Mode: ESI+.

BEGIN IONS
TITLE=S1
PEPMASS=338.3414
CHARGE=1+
135.1155 100 C10H15+
107.0841 73 C8H11+
95.0849 66 C7H11+
149.1303 63 C11H17+ loss of C11H27NO
111.0794 62
121.1003 61 C9H13+
93.0687 60
109.0997 58 C8H13+
114.0904 57 C6H12NO+
100.0741 57 C5H10NO+
97.0999 47 C7H13+
338.3395 44 precursor
97.0636 43
139.1105 35 C9H15O+ loss of C13H29N
125.0952 35 C8H13O+
128.1068 32 C7H14NO+
296.3328 30 C20H42N+ loss of C2H2O
111.1150 30 C8H15+
303.3026 28 C22H39+ loss of H2O + NH3
321.3157 27 C22H41O+ loss of NH3
163.1464 26 C12H19+ loss of C10H25NO
153.1276 25 C10H17O+ loss of C12H27N
END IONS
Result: C22H43NO, [M+H]+: FA 22:1 amide or an isomer (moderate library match). Elutes at 9.1 min.

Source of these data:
Sample origin: Homo sapiens
Acquired on: maXis
Sample metadata: material: plasma
Data set: S aureus infection biomarkers
Keywords: GNPS, Metabolomics, plasma, human
